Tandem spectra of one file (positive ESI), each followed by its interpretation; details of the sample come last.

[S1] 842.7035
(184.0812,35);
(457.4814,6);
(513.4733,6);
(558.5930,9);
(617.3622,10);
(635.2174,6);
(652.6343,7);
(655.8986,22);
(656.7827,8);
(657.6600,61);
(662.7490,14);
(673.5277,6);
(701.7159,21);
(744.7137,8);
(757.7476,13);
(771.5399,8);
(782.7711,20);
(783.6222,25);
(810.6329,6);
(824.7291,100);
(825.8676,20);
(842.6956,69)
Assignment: No confident match or formula. Observed at 63.7 min.

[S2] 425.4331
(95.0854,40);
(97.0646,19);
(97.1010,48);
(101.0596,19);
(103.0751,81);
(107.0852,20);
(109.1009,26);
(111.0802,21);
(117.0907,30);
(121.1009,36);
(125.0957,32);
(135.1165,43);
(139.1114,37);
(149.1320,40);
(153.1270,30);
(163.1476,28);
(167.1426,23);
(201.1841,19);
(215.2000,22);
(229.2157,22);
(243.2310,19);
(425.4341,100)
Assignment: The ion is C28H57O2+. Observed at 63.8 min.
Fragment ions: m/z 425.4341 precursor; m/z 243.2310 C15H31O2+ loss of C13H26; m/z 229.2157 C14H29O2+ loss of C14H28; m/z 215.2000 C13H27O2+; m/z 201.1841 C12H25O2+; m/z 167.1426 C11H19O+; m/z 163.1476 C12H19+; m/z 153.1270 C10H17O+; m/z 149.1320 C11H17+; m/z 139.1114 C9H15O+; m/z 135.1165 C10H15+; m/z 125.0957 C8H13O+; m/z 121.1009 C9H13+; m/z 117.0907 C6H13O2+; m/z 111.0802 C7H11O+; m/z 109.1009 C8H13+; m/z 107.0852 C8H11+; m/z 103.0751 C5H11O2+; m/z 101.0596 C5H9O2+; m/z 97.1010 C7H13+; m/z 97.0646 C6H9O+; m/z 95.0854 C7H11+

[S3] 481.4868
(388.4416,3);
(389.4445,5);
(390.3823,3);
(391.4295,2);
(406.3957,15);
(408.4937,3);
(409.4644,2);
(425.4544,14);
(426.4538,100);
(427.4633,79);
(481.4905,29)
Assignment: No confident match or formula. Observed at 63.9 min.

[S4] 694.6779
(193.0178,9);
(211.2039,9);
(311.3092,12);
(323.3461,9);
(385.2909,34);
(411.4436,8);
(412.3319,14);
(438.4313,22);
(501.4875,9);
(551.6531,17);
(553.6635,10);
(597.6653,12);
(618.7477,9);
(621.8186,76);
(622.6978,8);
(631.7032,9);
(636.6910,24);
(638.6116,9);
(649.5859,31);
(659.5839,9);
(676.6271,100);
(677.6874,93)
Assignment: Unknown. Observed at 64.9 min.

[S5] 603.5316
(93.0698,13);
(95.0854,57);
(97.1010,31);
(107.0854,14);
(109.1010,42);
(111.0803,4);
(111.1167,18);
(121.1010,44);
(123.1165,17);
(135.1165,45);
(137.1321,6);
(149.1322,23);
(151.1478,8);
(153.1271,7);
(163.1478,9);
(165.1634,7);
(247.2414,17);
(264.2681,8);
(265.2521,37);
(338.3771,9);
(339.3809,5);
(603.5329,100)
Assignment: C39H71O4+; most likely C39H72O5 as [M+H-H2O]+. No structure assigned. Observed at 68.1 min.
Fragment ions: m/z 603.5329 precursor; m/z 265.2521 C18H33O+; m/z 247.2414 C18H31+; m/z 165.1634 C12H21+; m/z 163.1478 C12H19+; m/z 153.1271 C10H17O+; m/z 151.1478 C11H19+; m/z 149.1322 C11H17+; m/z 137.1321 C10H17+; m/z 135.1165 C10H15+; m/z 123.1165 C9H15+; m/z 121.1010 C9H13+; m/z 111.1167 C8H15+; m/z 111.0803 C7H11O+; m/z 109.1010 C8H13+; m/z 107.0854 C8H11+; m/z 97.1010 C7H13+; m/z 95.0854 C7H11+; m/z 93.0698 C7H9+

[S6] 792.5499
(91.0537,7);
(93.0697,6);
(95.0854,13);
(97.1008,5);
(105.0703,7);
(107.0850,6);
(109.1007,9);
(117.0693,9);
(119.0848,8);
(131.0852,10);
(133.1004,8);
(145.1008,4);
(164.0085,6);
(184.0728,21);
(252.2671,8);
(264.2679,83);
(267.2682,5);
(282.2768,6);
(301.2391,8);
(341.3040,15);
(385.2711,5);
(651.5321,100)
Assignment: The ion is C45H79NO8P+. Observed at 69.8 min.
Fragment ions: m/z 651.5321 C43H71O4+ loss of C2H8NO4P; m/z 341.3040 C21H41O3+; m/z 267.2682 C18H35O+; m/z 264.2679 C18H34N+; m/z 252.2671 C17H34N+; m/z 184.0728 C5H15NO4P+; m/z 145.1008 C11H13+; m/z 133.1004 C10H13+; m/z 131.0852 C10H11+; m/z 119.0848 C9H11+; m/z 117.0693 C9H9+; m/z 109.1007 C8H13+; m/z 107.0850 C8H11+; m/z 105.0703 C8H9+; m/z 97.1008 C7H13+; m/z 95.0854 C7H11+; m/z 93.0697 C7H9+; m/z 91.0537 C7H7+

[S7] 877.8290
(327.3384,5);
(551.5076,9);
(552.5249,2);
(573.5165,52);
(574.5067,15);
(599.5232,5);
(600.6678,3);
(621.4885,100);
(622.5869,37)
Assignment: Unknown. Observed at 70.7 min.

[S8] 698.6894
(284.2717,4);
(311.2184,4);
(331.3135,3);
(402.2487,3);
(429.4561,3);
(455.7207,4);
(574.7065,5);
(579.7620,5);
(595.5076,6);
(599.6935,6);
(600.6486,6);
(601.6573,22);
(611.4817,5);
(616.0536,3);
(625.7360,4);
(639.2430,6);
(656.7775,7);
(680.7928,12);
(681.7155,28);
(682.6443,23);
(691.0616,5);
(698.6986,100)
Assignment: Not annotated. Observed at 71.3 min.

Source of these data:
Sample origin: Mus musculus
Instrument: LTQ Orbitrap Velos
This injection: method: LC-MS/MS lipidomics, positive mode, C18 150 mm; material: brain cortex; extract: MPLEx chloroform/methanol, lipid phase; treatment: wild-type West Nile virus; time: 4 days; strain: C57BL/6J
Data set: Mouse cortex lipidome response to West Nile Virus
